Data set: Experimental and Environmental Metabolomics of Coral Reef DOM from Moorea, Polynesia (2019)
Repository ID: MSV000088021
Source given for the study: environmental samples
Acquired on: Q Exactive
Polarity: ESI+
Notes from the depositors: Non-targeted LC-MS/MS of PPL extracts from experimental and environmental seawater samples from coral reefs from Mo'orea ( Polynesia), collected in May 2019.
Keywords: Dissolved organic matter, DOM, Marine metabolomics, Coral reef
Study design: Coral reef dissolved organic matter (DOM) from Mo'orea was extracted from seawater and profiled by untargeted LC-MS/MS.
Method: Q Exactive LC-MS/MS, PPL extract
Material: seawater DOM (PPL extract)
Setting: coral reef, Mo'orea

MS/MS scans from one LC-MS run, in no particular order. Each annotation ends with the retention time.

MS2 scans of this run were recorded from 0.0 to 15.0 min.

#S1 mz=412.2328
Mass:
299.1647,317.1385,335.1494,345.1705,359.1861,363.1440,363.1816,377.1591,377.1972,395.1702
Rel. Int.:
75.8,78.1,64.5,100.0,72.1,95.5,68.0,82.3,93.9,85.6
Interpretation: C21H34NO7+; most likely C21H30O7 as [M+NH4]+. No structure assigned. RT 482 s.
Assigned peaks: m/z 299.1647 C19H23O3+; m/z 317.1385 C18H21O5+; m/z 335.1494 C18H23O6+; m/z 345.1705 C20H25O5+; m/z 359.1861 C21H27O5+; m/z 363.1816 C20H27O6+; m/z 377.1972 C21H29O6+

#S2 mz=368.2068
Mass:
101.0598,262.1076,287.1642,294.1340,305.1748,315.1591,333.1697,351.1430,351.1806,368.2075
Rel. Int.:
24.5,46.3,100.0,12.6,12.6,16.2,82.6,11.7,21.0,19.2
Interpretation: C19H30NO6+; most likely C19H26O6 as [M+NH4]+. No structure assigned. RT 430 s.
Assigned peaks: m/z 101.0598 C5H9O2+; m/z 287.1642 C18H23O3+; m/z 294.1340 C15H20NO5+; m/z 305.1748 C18H25O4+; m/z 315.1591 C19H23O4+; m/z 333.1697 C19H25O5+; m/z 351.1806 C19H27O6+; m/z 368.2075 precursor

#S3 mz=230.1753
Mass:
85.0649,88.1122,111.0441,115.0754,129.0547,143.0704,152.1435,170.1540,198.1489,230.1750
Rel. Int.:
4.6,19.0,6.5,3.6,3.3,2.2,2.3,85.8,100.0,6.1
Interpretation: C12H24NO3+; most likely C12H23NO3 as [M+H]+. No structure assigned. Class: Fatty Acyls. RT 432 s.
Assigned peaks: m/z 85.0649 C5H9O+; m/z 88.1122 C5H14N+; m/z 111.0441 C6H7O2+; m/z 170.1540 C10H20NO+; m/z 198.1489 C11H20NO2+; m/z 230.1750 precursor

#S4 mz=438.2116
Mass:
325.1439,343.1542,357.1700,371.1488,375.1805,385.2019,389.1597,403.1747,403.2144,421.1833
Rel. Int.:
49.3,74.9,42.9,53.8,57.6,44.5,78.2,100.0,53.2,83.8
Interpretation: C22H32NO8+; most likely C22H28O8 as [M+NH4]+. No structure assigned. RT 468 s.
Assigned peaks: m/z 325.1439 C20H21O4+; m/z 343.1542 C20H23O5+; m/z 357.1700 C21H25O5+; m/z 371.1488 C21H23O6+; m/z 375.1805 C21H27O6+; m/z 389.1597 C21H25O7+; m/z 403.1747 C22H27O7+

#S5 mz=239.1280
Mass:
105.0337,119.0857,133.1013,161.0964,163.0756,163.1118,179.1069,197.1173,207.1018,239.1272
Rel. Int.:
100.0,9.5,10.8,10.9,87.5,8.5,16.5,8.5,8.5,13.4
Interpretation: C13H19O4+; most likely C13H18O4 as [M+H]+. No structure assigned. Class: Benzene and substituted derivatives. RT 463 s.
Assigned peaks: m/z 105.0337 C7H5O+; m/z 119.0857 C9H11+; m/z 133.1013 C10H13+; m/z 161.0964 C11H13O+; m/z 163.0756 C10H11O2+; m/z 163.1118 C11H15O+; m/z 179.1069 C11H15O2+; m/z 197.1173 C11H17O3+; m/z 207.1018 C12H15O3+; m/z 239.1272 precursor

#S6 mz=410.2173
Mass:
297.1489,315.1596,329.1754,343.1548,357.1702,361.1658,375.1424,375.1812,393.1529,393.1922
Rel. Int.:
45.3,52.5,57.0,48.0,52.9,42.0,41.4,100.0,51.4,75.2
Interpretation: C21H32NO7+; most likely C21H28O7 as [M+NH4]+. No structure assigned. RT 436 s.
Assigned peaks: m/z 297.1489 C19H21O3+; m/z 315.1596 C19H23O4+; m/z 329.1754 C20H25O4+; m/z 343.1548 C20H23O5+; m/z 357.1702 C21H25O5+; m/z 361.1658 C20H25O6+; m/z 375.1812 C21H27O6+; m/z 393.1922 C21H29O7+

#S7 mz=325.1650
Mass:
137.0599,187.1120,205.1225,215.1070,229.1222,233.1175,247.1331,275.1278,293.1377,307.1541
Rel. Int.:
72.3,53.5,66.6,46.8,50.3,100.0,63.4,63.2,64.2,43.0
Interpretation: C17H25O6+; most likely C17H24O6 as [M+H]+. No structure assigned. RT 453 s.
Assigned peaks: m/z 137.0599 C8H9O2+; m/z 187.1120 C13H15O+; m/z 205.1225 C13H17O2+; m/z 215.1070 C14H15O2+; m/z 229.1222 C15H17O2+; m/z 233.1175 C14H17O3+; m/z 247.1331 C15H19O3+; m/z 275.1278 C16H19O4+; m/z 307.1541 C17H23O5+

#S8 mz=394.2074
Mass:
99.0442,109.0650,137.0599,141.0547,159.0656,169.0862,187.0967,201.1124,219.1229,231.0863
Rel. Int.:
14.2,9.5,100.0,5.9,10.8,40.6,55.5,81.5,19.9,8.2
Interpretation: C17H32NO9+; most likely C17H28O9 as [M+NH4]+. No structure assigned. RT 451 s.
Assigned peaks: m/z 99.0442 C5H7O2+; m/z 109.0650 C7H9O+; m/z 137.0599 C8H9O2+; m/z 141.0547 C7H9O3+; m/z 159.0656 C7H11O4+; m/z 169.0862 C9H13O3+; m/z 187.0967 C9H15O4+; m/z 201.1124 C10H17O4+; m/z 219.1229 C10H19O5+; m/z 231.0863 C10H15O6+

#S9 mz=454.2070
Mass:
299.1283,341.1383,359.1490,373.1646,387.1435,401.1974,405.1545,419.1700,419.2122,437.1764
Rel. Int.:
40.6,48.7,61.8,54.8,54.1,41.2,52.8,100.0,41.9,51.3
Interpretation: C22H32NO9+; most likely C22H28O9 as [M+NH4]+. No structure assigned. RT 431 s.
Assigned peaks: m/z 341.1383 C20H21O5+; m/z 359.1490 C20H23O6+; m/z 373.1646 C21H25O6+; m/z 387.1435 C21H23O7+; m/z 405.1545 C21H25O8+; m/z 419.1700 C22H27O8+

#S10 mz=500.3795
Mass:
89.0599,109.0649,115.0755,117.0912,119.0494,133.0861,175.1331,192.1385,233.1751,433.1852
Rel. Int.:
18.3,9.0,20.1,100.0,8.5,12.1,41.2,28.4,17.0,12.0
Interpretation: Ion formula C24H54NO9+; adduct and structure open. Class: Organooxygen compounds. RT 478 s.
Assigned peaks: m/z 89.0599 C4H9O2+; m/z 109.0649 C7H9O+; m/z 115.0755 C6H11O2+; m/z 117.0912 C6H13O2+; m/z 119.0494 C8H7O+; m/z 133.0861 C6H13O3+; m/z 175.1331 C9H19O3+; m/z 192.1385 C12H18NO+; m/z 233.1751 C12H25O4+

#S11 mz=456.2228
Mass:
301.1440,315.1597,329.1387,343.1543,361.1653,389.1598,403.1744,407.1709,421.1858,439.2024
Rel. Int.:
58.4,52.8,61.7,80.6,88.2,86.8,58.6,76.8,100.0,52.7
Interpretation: C22H34NO9+; most likely C22H30O9 as [M+NH4]+. No structure assigned. RT 434 s.
Assigned peaks: m/z 315.1597 C19H23O4+; m/z 329.1387 C19H21O5+; m/z 343.1543 C20H23O5+; m/z 361.1653 C20H25O6+; m/z 389.1598 C21H25O7+; m/z 407.1709 C21H27O8+; m/z 421.1858 C22H29O8+

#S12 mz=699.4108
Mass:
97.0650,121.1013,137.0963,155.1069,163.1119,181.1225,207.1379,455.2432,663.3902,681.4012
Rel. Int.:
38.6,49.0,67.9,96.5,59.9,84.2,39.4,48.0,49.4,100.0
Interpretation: Best ion formula, uncertain: C40H59O10+. RT 432 s.
Assigned peaks: m/z 97.0650 C6H9O+; m/z 121.1013 C9H13+; m/z 137.0963 C9H13O+; m/z 155.1069 C9H15O2+; m/z 163.1119 C11H15O+; m/z 181.1225 C11H17O2+; m/z 207.1379 C13H19O2+; m/z 455.2432 C27H35O6+; m/z 663.3902 C40H55O8+; m/z 681.4012 C40H57O9+

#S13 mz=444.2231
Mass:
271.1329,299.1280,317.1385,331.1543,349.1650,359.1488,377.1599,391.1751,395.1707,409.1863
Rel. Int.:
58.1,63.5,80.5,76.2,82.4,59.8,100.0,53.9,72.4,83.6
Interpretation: C21H34NO9+; most likely C21H30O9 as [M+NH4]+. No structure assigned. RT 435 s.
Assigned peaks: m/z 299.1280 C18H19O4+; m/z 317.1385 C18H21O5+; m/z 331.1543 C19H23O5+; m/z 349.1650 C19H25O6+; m/z 359.1488 C20H23O6+; m/z 377.1599 C20H25O7+; m/z 391.1751 C21H27O7+; m/z 395.1707 C20H27O8+; m/z 409.1863 C21H29O8+

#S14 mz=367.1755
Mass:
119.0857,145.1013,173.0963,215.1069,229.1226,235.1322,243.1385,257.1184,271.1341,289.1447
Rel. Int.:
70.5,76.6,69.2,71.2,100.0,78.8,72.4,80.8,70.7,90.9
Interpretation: C19H27O7+; most likely C19H26O7 as [M+H]+. No structure assigned. RT 470 s.
Assigned peaks: m/z 119.0857 C9H11+; m/z 145.1013 C11H13+; m/z 173.0963 C12H13O+; m/z 215.1069 C14H15O2+; m/z 229.1226 C15H17O2+; m/z 235.1322 C14H19O3+; m/z 243.1385 C16H19O2+; m/z 257.1184 C16H17O3+; m/z 271.1341 C17H19O3+; m/z 289.1447 C17H21O4+

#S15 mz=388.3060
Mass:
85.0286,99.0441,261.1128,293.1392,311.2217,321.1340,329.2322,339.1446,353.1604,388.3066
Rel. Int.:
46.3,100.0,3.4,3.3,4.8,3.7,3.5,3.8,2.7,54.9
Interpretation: acylcarnitine; CAR 14:0;O; C21H41NO5; [M+H]+. RT 443 s.
Assigned peaks: m/z 85.0286 C4H5O2+; m/z 99.0441 C5H7O2+; m/z 311.2217 C18H31O4+; m/z 388.3066 precursor

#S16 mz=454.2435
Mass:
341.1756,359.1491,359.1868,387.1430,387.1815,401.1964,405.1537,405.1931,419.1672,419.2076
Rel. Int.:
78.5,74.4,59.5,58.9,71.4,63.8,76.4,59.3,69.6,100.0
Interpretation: C23H36NO8+; most likely C23H32O8 as [M+NH4]+. No structure assigned. RT 463 s.
Assigned peaks: m/z 341.1756 C21H25O4+; m/z 359.1491 C20H23O6+; m/z 359.1868 C21H27O5+; m/z 387.1815 C22H27O6+; m/z 401.1964 C23H29O6+; m/z 419.2076 C23H31O7+

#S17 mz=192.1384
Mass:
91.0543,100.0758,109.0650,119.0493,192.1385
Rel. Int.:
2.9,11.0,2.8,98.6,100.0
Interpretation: Best structure, with high confidence: DEET, CCN(CC)C(=O)c1cccc(C)c1 (C12H17NO, [M+H]+). Class: Benzene and substituted derivatives. RT 460 s.
Ranked candidates for C12H17NO [M+H]+: DEET, CCN(CC)C(=O)c1cccc(C)c1 94%; something else 6%
Assigned peaks: m/z 100.0758 C5H10NO+; m/z 119.0493 C8H7O+; m/z 192.1385 precursor

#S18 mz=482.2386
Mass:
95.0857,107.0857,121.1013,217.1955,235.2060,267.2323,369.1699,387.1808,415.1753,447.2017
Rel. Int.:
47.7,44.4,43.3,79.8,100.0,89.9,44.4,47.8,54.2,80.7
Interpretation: C24H36NO9+; most likely C24H32O9 as [M+NH4]+. No structure assigned. RT 459 s.
Assigned peaks: m/z 95.0857 C7H11+; m/z 107.0857 C8H11+; m/z 121.1013 C9H13+; m/z 217.1955 C16H25+; m/z 235.2060 C16H27O+; m/z 267.2323 C17H31O2+; m/z 369.1699 C22H25O5+; m/z 387.1808 C22H27O6+; m/z 415.1753 C23H27O7+; m/z 447.2017 C24H31O8+

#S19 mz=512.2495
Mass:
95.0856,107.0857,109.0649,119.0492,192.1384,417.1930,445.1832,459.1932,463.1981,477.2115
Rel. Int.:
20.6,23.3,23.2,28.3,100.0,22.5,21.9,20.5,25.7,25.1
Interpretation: Ion formula C25H38NO10+; adduct and structure open. RT 480 s.
Assigned peaks: m/z 95.0856 C7H11+; m/z 107.0857 C8H11+; m/z 109.0649 C7H9O+; m/z 119.0492 C8H7O+; m/z 192.1384 C12H18NO+; m/z 463.1981 C24H31O9+; m/z 477.2115 C25H33O9+

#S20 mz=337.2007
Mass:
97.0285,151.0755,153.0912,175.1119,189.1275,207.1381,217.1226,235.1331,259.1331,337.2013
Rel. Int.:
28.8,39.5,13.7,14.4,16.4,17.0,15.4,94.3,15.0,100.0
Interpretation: Ion formula C19H29O5+; adduct and structure open. RT 480 s.
Assigned peaks: m/z 97.0285 C5H5O2+; m/z 151.0755 C9H11O2+; m/z 153.0912 C9H13O2+; m/z 175.1119 C12H15O+; m/z 189.1275 C13H17O+; m/z 207.1381 C13H19O2+; m/z 217.1226 C14H17O2+; m/z 235.1331 C14H19O3+; m/z 259.1331 C16H19O3+; m/z 337.2013 precursor

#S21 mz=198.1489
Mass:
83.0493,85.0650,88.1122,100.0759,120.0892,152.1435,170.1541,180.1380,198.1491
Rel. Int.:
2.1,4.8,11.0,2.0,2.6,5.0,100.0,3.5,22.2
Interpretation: Ion formula C11H20NO2+; adduct and structure open. Possibly formed in the source. RT 433 s.
Assigned peaks: m/z 85.0650 C5H9O+; m/z 88.1122 C5H14N+; m/z 152.1435 C10H18N+; m/z 170.1541 C10H20NO+; m/z 198.1491 precursor

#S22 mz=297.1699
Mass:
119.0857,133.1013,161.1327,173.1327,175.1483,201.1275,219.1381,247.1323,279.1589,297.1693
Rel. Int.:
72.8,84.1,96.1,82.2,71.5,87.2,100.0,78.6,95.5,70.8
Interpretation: Ion formula C16H25O5+; adduct and structure open. RT 458 s.
Assigned peaks: m/z 119.0857 C9H11+; m/z 133.1013 C10H13+; m/z 161.1327 C12H17+; m/z 173.1327 C13H17+; m/z 175.1483 C13H19+; m/z 201.1275 C14H17O+; m/z 219.1381 C14H19O2+; m/z 247.1323 C15H19O3+; m/z 279.1589 C16H23O4+; m/z 297.1693 precursor

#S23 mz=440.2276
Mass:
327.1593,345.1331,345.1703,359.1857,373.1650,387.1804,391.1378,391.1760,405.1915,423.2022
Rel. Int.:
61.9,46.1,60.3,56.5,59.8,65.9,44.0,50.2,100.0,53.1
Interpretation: C22H34NO8+; most likely C22H30O8 as [M+NH4]+. No structure assigned. RT 435 s.
Assigned peaks: m/z 327.1593 C20H23O4+; m/z 345.1331 C19H21O6+; m/z 345.1703 C20H25O5+; m/z 359.1857 C21H27O5+; m/z 373.1650 C21H25O6+; m/z 387.1804 C22H27O6+; m/z 391.1760 C21H27O7+; m/z 405.1915 C22H29O7+; m/z 423.2022 C22H31O8+

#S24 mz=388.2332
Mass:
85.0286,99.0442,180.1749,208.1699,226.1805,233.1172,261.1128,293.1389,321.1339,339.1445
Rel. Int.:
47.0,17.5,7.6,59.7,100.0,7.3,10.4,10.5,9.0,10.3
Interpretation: Ion formula C19H34NO7+; adduct and structure open. RT 459 s.
Assigned peaks: m/z 85.0286 C4H5O2+; m/z 99.0442 C5H7O2+; m/z 180.1749 C12H22N+; m/z 208.1699 C13H22NO+; m/z 226.1805 C13H24NO2+; m/z 293.1389 C16H21O5+

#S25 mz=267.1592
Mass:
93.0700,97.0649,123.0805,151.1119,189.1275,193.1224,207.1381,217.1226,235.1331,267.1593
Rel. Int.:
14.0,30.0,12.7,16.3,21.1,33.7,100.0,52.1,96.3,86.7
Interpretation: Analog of Methyl jasmonate (CCC=CCC1C(=O)CCC1CC(=O)OC); mass difference +42.0106, +C2H2O. That gives C15H22O4 ([M+H]+). Treat the relationship as a lead only. RT 471 s.
Assigned peaks: m/z 93.0700 C7H9+; m/z 97.0649 C6H9O+; m/z 123.0805 C8H11O+; m/z 151.1119 C10H15O+; m/z 189.1275 C13H17O+; m/z 193.1224 C12H17O2+; m/z 207.1381 C13H19O2+; m/z 217.1226 C14H17O2+; m/z 235.1331 C14H19O3+; m/z 267.1593 precursor

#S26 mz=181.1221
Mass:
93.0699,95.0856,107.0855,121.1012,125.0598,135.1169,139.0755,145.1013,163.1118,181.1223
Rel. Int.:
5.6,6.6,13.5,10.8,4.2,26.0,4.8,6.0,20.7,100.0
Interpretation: Dihydroactinidiolide, C11H16O2, [M+H]+, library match (level 2). SMILES C1(C)(C)CCCC2(C)OC(=O)C=C12 Regioisomers cannot be ruled out by MS2. Class: Organoheterocyclic compounds / Benzofurans. RT 480 s.
Assigned peaks: m/z 93.0699 C7H9+; m/z 95.0856 C7H11+; m/z 107.0855 C8H11+; m/z 121.1012 C9H13+; m/z 125.0598 C7H9O2+; m/z 135.1169 C10H15+; m/z 139.0755 C8H11O2+; m/z 145.1013 C11H13+; m/z 163.1118 C11H15O+; m/z 181.1223 precursor

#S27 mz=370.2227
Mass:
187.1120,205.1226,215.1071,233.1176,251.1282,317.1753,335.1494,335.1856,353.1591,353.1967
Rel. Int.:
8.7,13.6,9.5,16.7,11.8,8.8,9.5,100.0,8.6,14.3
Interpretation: C19H32NO6+; most likely C19H28O6 as [M+NH4]+. No structure assigned. RT 450 s.
Assigned peaks: m/z 187.1120 C13H15O+; m/z 205.1226 C13H17O2+; m/z 251.1282 C14H19O4+; m/z 317.1753 C19H25O4+; m/z 335.1856 C19H27O5+; m/z 353.1967 C19H29O6+

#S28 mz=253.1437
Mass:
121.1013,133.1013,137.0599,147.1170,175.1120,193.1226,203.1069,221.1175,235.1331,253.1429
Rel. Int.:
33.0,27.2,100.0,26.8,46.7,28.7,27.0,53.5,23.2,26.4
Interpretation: Ion formula C14H21O4+; adduct and structure open. RT 462 s.
Assigned peaks: m/z 121.1013 C9H13+; m/z 133.1013 C10H13+; m/z 137.0599 C8H9O2+; m/z 147.1170 C11H15+; m/z 175.1120 C12H15O+; m/z 193.1226 C12H17O2+; m/z 203.1069 C13H15O2+; m/z 221.1175 C13H17O3+; m/z 235.1331 C14H19O3+; m/z 253.1429 precursor

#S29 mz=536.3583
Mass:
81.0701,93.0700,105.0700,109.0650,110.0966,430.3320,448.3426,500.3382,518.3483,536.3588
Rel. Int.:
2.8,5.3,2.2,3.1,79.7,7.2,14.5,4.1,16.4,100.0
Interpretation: Ion formula C30H50NO7+; adduct and structure open. RT 435 s.
Assigned peaks: m/z 93.0700 C7H9+; m/z 110.0966 C7H12N+; m/z 430.3320 C27H44NO3+; m/z 448.3426 C27H46NO4+; m/z 500.3382 C30H46NO5+; m/z 518.3483 C30H48NO6+; m/z 536.3588 precursor

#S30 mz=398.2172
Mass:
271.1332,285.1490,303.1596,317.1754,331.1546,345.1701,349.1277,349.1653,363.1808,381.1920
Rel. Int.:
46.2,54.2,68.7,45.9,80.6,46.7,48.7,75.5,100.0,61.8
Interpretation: C20H32NO7+; most likely C20H28O7 as [M+NH4]+. No structure assigned. RT 469 s.
Assigned peaks: m/z 271.1332 C17H19O3+; m/z 285.1490 C18H21O3+; m/z 303.1596 C18H23O4+; m/z 317.1754 C19H25O4+; m/z 331.1546 C19H23O5+; m/z 345.1701 C20H25O5+; m/z 349.1653 C19H25O6+; m/z 363.1808 C20H27O6+; m/z 381.1920 C20H29O7+

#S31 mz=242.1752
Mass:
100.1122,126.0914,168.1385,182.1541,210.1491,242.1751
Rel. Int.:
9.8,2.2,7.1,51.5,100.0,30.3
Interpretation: C13H24NO3+; most likely C13H23NO3 as [M+H]+. No structure assigned. RT 434 s.
Assigned peaks: m/z 100.1122 C6H14N+; m/z 168.1385 C10H18NO+; m/z 182.1541 C11H20NO+; m/z 210.1491 C12H20NO2+; m/z 242.1751 precursor

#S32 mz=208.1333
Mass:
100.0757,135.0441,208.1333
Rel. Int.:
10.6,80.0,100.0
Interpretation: Ion formula C12H18NO2+; adduct and structure open. Class: Benzene and substituted derivatives. RT 445 s.
Assigned peaks: m/z 100.0757 C5H10NO+; m/z 135.0441 C8H7O2+; m/z 208.1333 precursor

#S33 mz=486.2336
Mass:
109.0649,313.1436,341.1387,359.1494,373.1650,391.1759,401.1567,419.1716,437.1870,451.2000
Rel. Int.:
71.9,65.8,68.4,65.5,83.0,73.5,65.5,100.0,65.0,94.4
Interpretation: C23H36NO10+; most likely C23H32O10 as [M+NH4]+. No structure assigned. RT 430 s.
Assigned peaks: m/z 109.0649 C7H9O+; m/z 341.1387 C20H21O5+; m/z 359.1494 C20H23O6+; m/z 373.1650 C21H25O6+; m/z 391.1759 C21H27O7+; m/z 419.1716 C22H27O8+

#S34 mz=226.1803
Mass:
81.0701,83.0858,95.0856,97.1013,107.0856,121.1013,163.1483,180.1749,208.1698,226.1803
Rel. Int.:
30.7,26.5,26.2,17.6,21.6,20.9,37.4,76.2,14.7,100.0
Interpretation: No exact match. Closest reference: Brassylic acid, O=C(O)CCCCCCCCCCCC(=O)O ([M+H-H2O]+ 227.1642), shifted by -0.9840 (+HN -O). Ion formula C13H24NO2+. Likely change: O replaced by NH (such as acid to amide). The formula is firmer than the structure. RT 446 s.
Assigned peaks: m/z 81.0701 C6H9+; m/z 83.0858 C6H11+; m/z 95.0856 C7H11+; m/z 97.1013 C7H13+; m/z 107.0856 C8H11+; m/z 121.1013 C9H13+; m/z 163.1483 C12H19+; m/z 180.1749 C12H22N+; m/z 208.1698 C13H22NO+; m/z 226.1803 precursor
